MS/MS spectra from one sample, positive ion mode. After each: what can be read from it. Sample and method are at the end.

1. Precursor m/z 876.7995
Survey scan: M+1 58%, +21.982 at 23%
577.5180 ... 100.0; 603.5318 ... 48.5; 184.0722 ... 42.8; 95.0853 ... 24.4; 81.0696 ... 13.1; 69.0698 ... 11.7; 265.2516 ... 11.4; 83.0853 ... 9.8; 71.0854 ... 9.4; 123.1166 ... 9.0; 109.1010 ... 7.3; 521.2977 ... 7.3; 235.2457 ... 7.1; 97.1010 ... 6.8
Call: [M+NH4]+ of TG 52:2, C55H102O6 (rule-based lipid annotation). RT = 10.2 min Collision energy 27.5.

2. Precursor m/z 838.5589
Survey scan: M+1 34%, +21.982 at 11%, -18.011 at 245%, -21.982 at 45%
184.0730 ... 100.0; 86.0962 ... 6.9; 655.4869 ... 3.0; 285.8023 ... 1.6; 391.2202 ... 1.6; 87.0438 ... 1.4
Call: Composition C46H81NO10P+; not identified further. Confidence 0.97. RT = 10.3 min Collision energy 27.5.

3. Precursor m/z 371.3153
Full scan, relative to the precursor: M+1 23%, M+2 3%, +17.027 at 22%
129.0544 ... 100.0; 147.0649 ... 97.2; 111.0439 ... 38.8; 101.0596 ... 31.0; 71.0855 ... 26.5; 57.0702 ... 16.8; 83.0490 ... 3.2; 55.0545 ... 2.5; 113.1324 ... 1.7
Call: Main product ions: 147.0649 C6H11O4+, 129.0544 C6H9O3+, 111.0439 C6H7O2+, 101.0596 C5H9O2+. Putatively Di(2-ethylhexyl) adipate (C22H42O4, [M+H]+): CCCCC(CC)COC(=O)CCCCC(=O)OCC(CC)CCCC. RT = 10.3 min Collision energy 27.5.

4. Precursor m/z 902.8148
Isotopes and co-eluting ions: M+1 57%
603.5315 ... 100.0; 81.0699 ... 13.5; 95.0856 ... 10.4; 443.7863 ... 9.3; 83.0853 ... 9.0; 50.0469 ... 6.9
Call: Level 3: TG 54:3 | C57H104O6 | [M+NH4]+. RT = 10.8 min Collision energy 27.5.

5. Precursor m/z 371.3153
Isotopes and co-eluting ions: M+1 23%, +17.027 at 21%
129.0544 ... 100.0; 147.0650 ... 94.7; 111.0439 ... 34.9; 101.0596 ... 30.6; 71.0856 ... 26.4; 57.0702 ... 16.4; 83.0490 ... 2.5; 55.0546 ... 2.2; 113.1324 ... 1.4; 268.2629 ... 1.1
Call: Main product ions: 147.0650 C6H11O4+, 129.0544 C6H9O3+, 111.0439 C6H7O2+. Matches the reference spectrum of Di(2-ethylhexyl) adipate. Formula C22H42O4, ion [M+H]+, structure CCCCC(CC)COC(=O)CCCCC(=O)OCC(CC)CCCC. RT = 10.4 min Collision energy 27.5.

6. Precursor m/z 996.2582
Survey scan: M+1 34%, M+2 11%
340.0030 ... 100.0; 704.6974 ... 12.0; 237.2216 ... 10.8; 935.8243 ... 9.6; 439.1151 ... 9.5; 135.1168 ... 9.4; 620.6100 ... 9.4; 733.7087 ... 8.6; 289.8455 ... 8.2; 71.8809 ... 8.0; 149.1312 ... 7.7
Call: Unknown. RT = 10.2 min Collision energy 27.5.

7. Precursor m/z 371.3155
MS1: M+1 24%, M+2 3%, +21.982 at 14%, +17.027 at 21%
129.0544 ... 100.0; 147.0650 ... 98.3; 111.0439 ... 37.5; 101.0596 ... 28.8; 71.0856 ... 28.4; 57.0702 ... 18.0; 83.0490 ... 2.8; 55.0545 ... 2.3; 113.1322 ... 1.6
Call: Fragments: 147.0650 C6H11O4+, 129.0544 C6H9O3+, 111.0439 C6H7O2+. Di(2-ethylhexyl) adipate, C22H42O4, [M+H]+, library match (level 2). SMILES CCCCC(CC)COC(=O)CCCCC(=O)OCC(CC)CCCC. RT = 11.1 min Collision energy 27.5.

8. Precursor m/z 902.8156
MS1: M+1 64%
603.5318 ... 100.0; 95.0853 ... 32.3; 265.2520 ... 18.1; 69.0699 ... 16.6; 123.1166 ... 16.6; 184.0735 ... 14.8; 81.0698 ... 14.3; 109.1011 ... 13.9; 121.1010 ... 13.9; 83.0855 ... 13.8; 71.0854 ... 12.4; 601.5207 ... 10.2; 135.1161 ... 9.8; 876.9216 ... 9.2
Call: Lipid: TG 54:3 (C57H104O6, [M+NH4]+). Sum composition; the individual chains are not resolved. RT = 10.4 min Collision energy 27.5.

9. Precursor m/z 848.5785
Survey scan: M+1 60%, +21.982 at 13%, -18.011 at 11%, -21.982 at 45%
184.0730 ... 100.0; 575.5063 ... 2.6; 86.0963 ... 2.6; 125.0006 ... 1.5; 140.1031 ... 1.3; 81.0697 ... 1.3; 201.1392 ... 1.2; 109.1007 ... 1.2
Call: Likely formula C48H82NO9P ([M+H]+, ion C48H83NO9P+). Confidence 0.92. RT = 10.2 min Collision energy 27.5.

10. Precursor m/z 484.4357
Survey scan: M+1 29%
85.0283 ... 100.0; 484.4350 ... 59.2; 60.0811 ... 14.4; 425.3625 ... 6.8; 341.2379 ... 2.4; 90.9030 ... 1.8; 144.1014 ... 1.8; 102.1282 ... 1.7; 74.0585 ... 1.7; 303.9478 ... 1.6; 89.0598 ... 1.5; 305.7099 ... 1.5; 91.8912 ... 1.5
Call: acylcarnitine; CAR 22:0; C29H57NO4; [M+H]+. RT = 10.2 min Collision energy 27.5.

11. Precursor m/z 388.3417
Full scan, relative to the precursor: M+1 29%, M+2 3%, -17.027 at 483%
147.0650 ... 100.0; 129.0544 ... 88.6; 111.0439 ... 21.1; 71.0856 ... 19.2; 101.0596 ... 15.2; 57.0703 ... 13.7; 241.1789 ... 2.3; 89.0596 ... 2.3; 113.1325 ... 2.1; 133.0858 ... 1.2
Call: Composition C22H46NO4+; not identified further. Confidence 1.00. RT = 10.5 min Collision energy 27.5.

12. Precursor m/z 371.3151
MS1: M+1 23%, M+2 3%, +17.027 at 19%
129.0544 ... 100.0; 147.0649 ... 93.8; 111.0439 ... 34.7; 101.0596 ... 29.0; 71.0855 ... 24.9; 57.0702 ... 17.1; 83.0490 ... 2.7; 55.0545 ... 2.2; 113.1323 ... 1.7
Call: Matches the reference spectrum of Di(2-ethylhexyl) adipate. Formula C22H42O4, ion [M+H]+, structure CCCCC(CC)COC(=O)CCCCC(=O)OCC(CC)CCCC. Isomers are not excluded. RT = 10.8 min Collision energy 27.5.

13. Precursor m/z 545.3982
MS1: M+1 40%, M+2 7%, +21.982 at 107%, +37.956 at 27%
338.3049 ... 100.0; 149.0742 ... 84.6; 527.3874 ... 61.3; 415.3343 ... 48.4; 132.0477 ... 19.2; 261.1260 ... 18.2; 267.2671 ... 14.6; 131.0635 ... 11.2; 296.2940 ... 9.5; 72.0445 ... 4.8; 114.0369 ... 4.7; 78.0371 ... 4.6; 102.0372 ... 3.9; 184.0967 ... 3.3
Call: Likely formula C29H56N2O5S ([M+H]+, ion C29H57N2O5S+). Confidence 0.94. RT = 10.8 min Collision energy 27.5.
Chance of each structure for C29H56N2O5S [M+H]+: 0.21 CCCCCCCCCCCCCCCCCC(=O)SCCNC(=O)CCNC(=O)C(O)C(C)(C)CO (in silico); 0.79 none of these

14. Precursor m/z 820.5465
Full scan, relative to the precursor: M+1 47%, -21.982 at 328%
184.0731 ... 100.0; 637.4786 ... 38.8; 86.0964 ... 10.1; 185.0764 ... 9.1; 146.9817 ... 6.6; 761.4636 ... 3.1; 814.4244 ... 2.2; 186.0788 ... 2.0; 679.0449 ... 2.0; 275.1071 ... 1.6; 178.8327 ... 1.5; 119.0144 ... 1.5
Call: Composition C44H80NNaO9P+; not identified further. This ion alone may not settle the call. Confidence 0.96. RT = 10.5 min Collision energy 27.5.

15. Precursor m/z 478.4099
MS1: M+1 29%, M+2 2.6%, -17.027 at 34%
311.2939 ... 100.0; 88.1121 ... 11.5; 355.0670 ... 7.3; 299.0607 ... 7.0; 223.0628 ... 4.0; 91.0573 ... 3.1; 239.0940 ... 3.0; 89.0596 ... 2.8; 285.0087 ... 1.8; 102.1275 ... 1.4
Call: Unknown. RT = 10.6 min Collision energy 27.5.

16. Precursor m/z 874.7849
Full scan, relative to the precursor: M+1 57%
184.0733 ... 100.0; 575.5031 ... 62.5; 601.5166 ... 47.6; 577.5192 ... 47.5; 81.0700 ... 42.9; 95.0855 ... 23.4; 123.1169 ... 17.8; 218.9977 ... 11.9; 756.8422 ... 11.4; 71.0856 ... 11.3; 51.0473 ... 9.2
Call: Main product ions: 601.5166 C39H69O4+, 575.5031 C37H67O4+. Level 3: TG 52:3 | C55H100O6 | [M+NH4]+. RT = 10.4 min Collision energy 27.5.

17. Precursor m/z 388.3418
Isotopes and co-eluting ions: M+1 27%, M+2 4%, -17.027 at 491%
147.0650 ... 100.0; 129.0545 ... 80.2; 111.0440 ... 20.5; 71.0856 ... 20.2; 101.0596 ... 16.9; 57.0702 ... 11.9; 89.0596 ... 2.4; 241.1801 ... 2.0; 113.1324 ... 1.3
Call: Composition C22H46NO4+; not identified further. Class: Fatty Acyls. Confidence 1.00. RT = 10.3 min Collision energy 27.5.

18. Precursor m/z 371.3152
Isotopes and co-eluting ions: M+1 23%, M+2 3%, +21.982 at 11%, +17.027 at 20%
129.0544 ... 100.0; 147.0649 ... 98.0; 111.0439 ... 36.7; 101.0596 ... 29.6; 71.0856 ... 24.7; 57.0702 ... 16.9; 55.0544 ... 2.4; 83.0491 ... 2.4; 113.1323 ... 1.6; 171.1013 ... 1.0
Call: Main product ions: 147.0649 C6H11O4+, 129.0544 C6H9O3+, 111.0439 C6H7O2+, 101.0596 C5H9O2+, 71.0856 C5H11+, 57.0702 C4H9+. C22H42O4, seen as [M+H]+. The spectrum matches Di(2-ethylhexyl) adipate, CCCCC(CC)COC(=O)CCCCC(=O)OCC(CC)CCCC (MSI level 2). RT = 11.0 min Collision energy 27.5.

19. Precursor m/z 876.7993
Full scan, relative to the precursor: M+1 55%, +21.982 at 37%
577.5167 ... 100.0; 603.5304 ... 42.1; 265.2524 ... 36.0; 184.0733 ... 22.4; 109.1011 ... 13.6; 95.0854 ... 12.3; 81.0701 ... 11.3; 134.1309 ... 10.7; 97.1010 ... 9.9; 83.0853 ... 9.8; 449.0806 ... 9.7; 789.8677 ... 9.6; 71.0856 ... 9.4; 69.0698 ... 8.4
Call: Level 3: TG 52:2 | C55H102O6 | [M+NH4]+. RT = 10.3 min Collision energy 27.5.

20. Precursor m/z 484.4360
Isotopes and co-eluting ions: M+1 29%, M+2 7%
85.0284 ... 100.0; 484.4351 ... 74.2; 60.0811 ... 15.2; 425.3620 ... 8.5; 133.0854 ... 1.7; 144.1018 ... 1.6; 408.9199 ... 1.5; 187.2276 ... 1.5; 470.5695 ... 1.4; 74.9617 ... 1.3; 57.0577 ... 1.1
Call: Level 3: CAR 22:0 | C29H57NO4 | [M+H]+. RT = 10.6 min Collision energy 27.5.

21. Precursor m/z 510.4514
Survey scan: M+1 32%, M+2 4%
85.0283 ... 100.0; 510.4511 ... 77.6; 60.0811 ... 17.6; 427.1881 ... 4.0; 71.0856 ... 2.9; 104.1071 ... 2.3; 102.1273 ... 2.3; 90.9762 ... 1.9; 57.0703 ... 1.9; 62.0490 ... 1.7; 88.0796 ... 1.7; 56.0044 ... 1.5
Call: Assigned ions: 85.0283 C4H5O2+, 60.0811 C3H10N+. Composition C31H60NO4+; not identified further. Confidence 0.98. RT = 10.2 min Collision energy 27.5.

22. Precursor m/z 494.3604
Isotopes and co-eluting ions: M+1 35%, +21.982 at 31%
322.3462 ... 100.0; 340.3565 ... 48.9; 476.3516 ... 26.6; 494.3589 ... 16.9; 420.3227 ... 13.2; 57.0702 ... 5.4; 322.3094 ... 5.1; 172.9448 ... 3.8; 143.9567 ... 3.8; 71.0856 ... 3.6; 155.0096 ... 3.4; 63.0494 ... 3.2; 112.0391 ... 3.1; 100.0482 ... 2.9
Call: [M+H]+ of LPE O-20:1, C25H52NO6P. Confidence 0.90. RT = 10.4 min Collision energy 27.5.

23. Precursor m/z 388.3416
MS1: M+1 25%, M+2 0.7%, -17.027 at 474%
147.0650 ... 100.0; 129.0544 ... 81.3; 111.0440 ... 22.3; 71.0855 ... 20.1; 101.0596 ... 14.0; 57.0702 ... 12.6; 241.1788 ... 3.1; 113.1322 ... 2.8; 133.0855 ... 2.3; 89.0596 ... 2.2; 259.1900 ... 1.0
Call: Fragment formulas: 147.0650 C6H11O4+, 129.0544 C6H9O3+, 111.0440 C6H7O2+. Composition C22H46NO4+; not identified further. Class: Fatty Acyls. Confidence 1.00. RT = 10.9 min Collision energy 27.5.

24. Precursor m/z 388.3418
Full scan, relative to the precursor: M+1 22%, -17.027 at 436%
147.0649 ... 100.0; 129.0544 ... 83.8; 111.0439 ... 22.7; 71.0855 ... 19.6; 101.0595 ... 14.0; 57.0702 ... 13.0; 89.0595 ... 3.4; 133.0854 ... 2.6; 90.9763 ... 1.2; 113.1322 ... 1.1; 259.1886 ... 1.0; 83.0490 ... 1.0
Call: Composition C22H46NO4+; not identified further. Confidence 1.00. RT = 11.2 min Collision energy 27.5.

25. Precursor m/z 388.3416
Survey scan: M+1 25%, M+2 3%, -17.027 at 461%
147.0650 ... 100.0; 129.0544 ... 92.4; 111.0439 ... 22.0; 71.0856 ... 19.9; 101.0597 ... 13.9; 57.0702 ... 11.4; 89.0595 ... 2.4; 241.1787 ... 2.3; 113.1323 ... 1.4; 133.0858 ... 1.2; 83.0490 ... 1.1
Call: Peaks explained: 147.0650 C6H11O4+, 129.0544 C6H9O3+, 111.0439 C6H7O2+, 101.0597 C5H9O2+, 71.0856 C5H11+, 57.0702 C4H9+. Composition C22H46NO4+; not identified further. Class: Fatty Acyls. Confidence 1.00. RT = 10.7 min Collision energy 27.5.

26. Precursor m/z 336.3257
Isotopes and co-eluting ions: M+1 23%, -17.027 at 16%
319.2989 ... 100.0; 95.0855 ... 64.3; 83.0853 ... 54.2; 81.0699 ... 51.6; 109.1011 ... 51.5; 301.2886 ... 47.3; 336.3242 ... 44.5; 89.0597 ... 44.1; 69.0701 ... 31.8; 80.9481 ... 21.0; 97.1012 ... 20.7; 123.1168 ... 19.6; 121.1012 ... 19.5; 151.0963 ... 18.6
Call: Assigned ions: 319.2989 C22H39O+, 95.0855 C7H11+, 83.0853 C6H11+. Composition C22H42NO+; not identified further. Confidence 0.99. RT = 10.9 min Collision energy 27.5.

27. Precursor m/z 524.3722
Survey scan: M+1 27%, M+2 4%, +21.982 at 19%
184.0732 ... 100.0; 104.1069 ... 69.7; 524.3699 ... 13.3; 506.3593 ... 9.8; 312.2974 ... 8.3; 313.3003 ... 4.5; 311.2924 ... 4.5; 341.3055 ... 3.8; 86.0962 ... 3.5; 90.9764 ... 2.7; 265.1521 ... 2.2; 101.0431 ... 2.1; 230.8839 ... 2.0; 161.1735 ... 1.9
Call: Main product ions: 506.3593 C26H53NO6P+, 104.1069 C5H14NO+. Level 3: LPC 18:0 | C26H54NO7P | [M+H]+. RT = 10.5 min Collision energy 27.5.

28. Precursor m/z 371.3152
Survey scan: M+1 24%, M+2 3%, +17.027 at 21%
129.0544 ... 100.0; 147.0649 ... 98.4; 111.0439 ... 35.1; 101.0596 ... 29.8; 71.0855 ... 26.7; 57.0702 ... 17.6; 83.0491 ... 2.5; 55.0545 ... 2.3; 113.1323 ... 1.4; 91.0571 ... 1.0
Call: [M+H]+, C22H42O4, CCCCC(CC)COC(=O)CCCCC(=O)OCC(CC)CCCC, Di(2-ethylhexyl) adipate [level 2] Isomers are not excluded. RT = 10.6 min Collision energy 27.5.

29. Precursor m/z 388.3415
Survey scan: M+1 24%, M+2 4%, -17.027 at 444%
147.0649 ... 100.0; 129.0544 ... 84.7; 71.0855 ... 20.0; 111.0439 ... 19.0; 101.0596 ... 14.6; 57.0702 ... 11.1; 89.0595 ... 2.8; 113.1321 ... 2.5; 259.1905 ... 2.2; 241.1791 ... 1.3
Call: Composition C22H46NO4+; not identified further. Confidence 1.00. RT = 10.2 min Collision energy 27.5.

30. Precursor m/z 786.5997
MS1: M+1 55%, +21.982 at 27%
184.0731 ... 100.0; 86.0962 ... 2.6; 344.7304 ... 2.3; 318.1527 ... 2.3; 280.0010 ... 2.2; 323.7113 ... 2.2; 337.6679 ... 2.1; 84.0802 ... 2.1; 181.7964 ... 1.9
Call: PC 36:2, C44H84NO8P, [M+H]+; phosphatidylcholine by its class-specific fragments. Sum composition; the individual chains are not resolved. RT = 10.8 min Collision energy 27.5.

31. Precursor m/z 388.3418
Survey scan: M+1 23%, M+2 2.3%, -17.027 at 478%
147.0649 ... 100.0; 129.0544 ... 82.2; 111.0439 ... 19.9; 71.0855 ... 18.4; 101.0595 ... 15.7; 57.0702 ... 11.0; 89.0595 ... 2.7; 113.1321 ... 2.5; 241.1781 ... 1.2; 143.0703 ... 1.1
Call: Fragment formulas: 147.0649 C6H11O4+, 129.0544 C6H9O3+, 111.0439 C6H7O2+, 71.0855 C5H11+. Composition C22H46NO4+; not identified further. Class: Fatty Acyls. Confidence 1.00. RT = 11.0 min Collision energy 27.5.

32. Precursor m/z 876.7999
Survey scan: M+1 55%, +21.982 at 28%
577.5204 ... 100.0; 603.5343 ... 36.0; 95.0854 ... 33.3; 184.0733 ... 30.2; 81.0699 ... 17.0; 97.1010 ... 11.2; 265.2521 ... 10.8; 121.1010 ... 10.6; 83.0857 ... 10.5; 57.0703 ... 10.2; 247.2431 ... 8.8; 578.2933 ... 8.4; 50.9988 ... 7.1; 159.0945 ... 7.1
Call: Lipid: TG 52:2 (C55H102O6, [M+NH4]+). RT = 10.5 min Collision energy 27.5.

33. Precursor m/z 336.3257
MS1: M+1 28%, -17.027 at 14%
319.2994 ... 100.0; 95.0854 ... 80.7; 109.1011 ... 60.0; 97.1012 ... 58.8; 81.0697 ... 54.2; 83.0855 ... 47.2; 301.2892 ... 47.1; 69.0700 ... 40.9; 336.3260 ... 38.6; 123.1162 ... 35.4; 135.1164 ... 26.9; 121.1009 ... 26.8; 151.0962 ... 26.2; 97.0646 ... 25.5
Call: Main product ions: 319.2994 C22H39O+, 95.0854 C7H11+. Likely formula C22H41NO ([M+H]+, ion C22H42NO+). Confidence 0.92. RT = 10.4 min Collision energy 27.5.

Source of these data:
Instrument: Thermo Q Exactive Orbitrap
Method: positive mode
Run type: pooled QC
Sample metadata: material: Heart; treatment: High Fat Diet; genotype: WT; chromatography: Reversed phase; Imtakt Cadenza CD-C18 (150 x 2.1mm, 3um)
Project: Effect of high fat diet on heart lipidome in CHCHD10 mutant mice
